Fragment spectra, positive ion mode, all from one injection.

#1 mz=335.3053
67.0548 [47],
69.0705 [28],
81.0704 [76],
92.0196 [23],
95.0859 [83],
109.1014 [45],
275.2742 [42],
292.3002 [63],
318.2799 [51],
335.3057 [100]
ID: C21H39N2O+; most likely C21H38N2O as [M+H]+. No structure assigned. Estimated probability 0.85. Retention time: 353 s.
Fragment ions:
67.0548 C5H7+
69.0705 C5H9+
81.0704 C6H9+
95.0859 C7H11+
109.1014 C8H13+
275.2742 C20H35+ loss of CH4N2O
292.3002 C20H38N+ loss of HNCO
318.2799 C21H36NO+ loss of NH3
335.3057 C21H39N2O+ (precursor)
Possible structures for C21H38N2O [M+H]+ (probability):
0.14 CCCCCC=CCC=CCC=CCCCCCCCNC(N)=O (in silico)
0.86 other

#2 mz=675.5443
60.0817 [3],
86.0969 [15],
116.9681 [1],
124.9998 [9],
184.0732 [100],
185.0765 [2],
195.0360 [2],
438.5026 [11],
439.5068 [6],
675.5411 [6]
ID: SM 32:1;O2, C37H75N2O6P, [M+H]+; sphingomyelin by its class-specific fragments. Retention time: 635 s.
Fragment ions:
86.0969 C5H12N+
124.9998 C2H6O4P+
184.0732 C5H15NO4P+
675.5411 C37H76N2O6P+ (precursor)

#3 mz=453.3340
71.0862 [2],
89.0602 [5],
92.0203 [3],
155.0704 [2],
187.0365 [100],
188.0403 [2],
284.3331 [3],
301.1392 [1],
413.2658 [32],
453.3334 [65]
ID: Ion formula C28H46NaO3+; adduct and structure open. This ion alone may not settle the call. Estimated probability 0.95. Retention time: 640 s.
Fragment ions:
187.0365 C9H8NaO3+
453.3334 C28H46NaO3+ (precursor)

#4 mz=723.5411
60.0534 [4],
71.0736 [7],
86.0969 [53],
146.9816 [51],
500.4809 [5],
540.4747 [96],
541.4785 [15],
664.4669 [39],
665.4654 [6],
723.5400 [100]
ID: Ion formula C39H77N2NaO6P+; adduct and structure open. Class: Sphingolipids. Estimated probability 0.99. Retention time: 658 s.
Fragment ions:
86.0969 C5H12N+
146.9816 C2H5NaO4P+
500.4809 C32H63NNaO+
540.4747 C34H63NNaO2+
665.4654 C35H67N2NaO6P+ loss of C4H10
723.5400 C39H77N2NaO6P+ (precursor)

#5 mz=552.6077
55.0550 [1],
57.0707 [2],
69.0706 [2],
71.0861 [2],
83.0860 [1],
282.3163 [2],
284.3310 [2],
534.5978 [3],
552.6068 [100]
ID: C37H78NO+; most likely C37H77NO as [M+H]+. No structure assigned. Estimated probability 0.83. Retention time: 612 s.
Fragment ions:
55.0550 C4H7+
57.0707 C4H9+
69.0706 C5H9+
71.0861 C5H11+
83.0860 C6H11+
282.3163 C19H40N+
284.3310 C19H42N+
534.5978 C37H76N+ loss of H2O
552.6068 C37H78NO+ (precursor)
Possible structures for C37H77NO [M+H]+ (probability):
0.12 CCCCCCCCCCCCCCCCCCN(C)CC(O)CCCCCCCCCCCCCCCC (in silico)
0.88 other

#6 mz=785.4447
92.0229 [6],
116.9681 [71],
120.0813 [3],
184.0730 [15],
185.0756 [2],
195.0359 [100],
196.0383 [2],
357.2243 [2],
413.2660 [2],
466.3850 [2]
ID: Not annotated. Retention time: 444 s.

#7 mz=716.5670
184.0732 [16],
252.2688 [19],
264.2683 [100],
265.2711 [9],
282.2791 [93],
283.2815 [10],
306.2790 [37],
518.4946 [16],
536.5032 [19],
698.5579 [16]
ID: C40H78NO9+; most likely C40H77NO9 as [M+H]+. No structure assigned. Estimated probability 0.97. Retention time: 604 s.
Fragment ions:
184.0732 C9H12O4+•
252.2688 C17H34N+
264.2683 C18H34N+
282.2791 C18H36NO+
306.2790 C20H36NO+
518.4946 C34H64NO2+
536.5032 C34H66NO3+
698.5579 C40H76NO8+ loss of H2O

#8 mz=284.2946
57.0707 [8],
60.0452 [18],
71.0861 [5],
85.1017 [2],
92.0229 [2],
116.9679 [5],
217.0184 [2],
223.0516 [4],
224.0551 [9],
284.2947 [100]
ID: C18H38NO+; most likely C18H37NO as [M+H]+. No structure assigned. Estimated probability 0.98. Retention time: 416 s.
Fragment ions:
57.0707 C4H9+
60.0452 C2H6NO+
71.0861 C5H11+
85.1017 C6H13+
284.2947 C18H38NO+ (precursor)
Possible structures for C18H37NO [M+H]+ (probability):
0.24 N-hexadecylacetamide, CCCCCCCCCCCCCCCCNC(C)=O
0.76 other

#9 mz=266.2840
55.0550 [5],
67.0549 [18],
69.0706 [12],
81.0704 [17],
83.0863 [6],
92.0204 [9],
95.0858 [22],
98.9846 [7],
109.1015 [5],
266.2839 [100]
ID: Ion formula C18H36N+; adduct and structure open. Estimated probability 1.00. Retention time: 364 s.
Fragment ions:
55.0550 C4H7+
67.0549 C5H7+
69.0706 C5H9+
81.0704 C6H9+
83.0863 C6H11+
95.0858 C7H11+
109.1015 C8H13+
266.2839 C18H36N+ (precursor)

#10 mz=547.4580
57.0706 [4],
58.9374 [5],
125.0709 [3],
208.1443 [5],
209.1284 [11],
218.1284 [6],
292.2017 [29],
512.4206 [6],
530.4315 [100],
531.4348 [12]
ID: Tentative composition C32H59N4O3+. Estimated probability 0.82. Retention time: 407 s.
Fragment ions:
208.1443 C11H18N3O+
209.1284 C11H17N2O2+
218.1284 C12H16N3O+
292.2017 C16H26N3O2+
512.4206 C32H54N3O2+ loss of H2O + NH3
530.4315 C32H56N3O3+ loss of NH3

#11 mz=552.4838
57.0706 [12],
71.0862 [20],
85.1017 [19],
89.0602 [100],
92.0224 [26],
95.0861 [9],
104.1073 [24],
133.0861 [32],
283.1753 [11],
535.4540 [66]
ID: Ion formula C30H66NO7+; adduct and structure open. Class: Organooxygen compounds. Estimated probability 0.91. Retention time: 502 s.
Fragment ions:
57.0706 C4H9+
71.0862 C5H11+
85.1017 C6H13+
95.0861 C7H11+
283.1753 C12H27O7+

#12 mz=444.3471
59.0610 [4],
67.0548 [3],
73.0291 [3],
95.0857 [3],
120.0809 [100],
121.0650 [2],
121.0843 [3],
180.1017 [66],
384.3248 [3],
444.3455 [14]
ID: C28H46NO3+; most likely C28H45NO3 as [M+H]+. No structure assigned. Class: Carboxylic acids and derivatives. Estimated probability 0.99. Retention time: 405 s.
Fragment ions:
120.0809 C8H10N+
180.1017 C10H14NO2+
444.3455 C28H46NO3+ (precursor)
Possible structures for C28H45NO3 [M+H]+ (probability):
0.19 CCCCCCCCCCCCCCCC=CC(=O)NC(Cc1ccccc1)C(=O)OC (in silico)
0.81 other

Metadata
Organism or sample type: Homo sapiens
Acquired on: Q-Exactive MS
Study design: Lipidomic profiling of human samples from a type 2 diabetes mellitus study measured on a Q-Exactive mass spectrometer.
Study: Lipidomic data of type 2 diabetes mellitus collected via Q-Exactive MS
Keywords: metabolomics
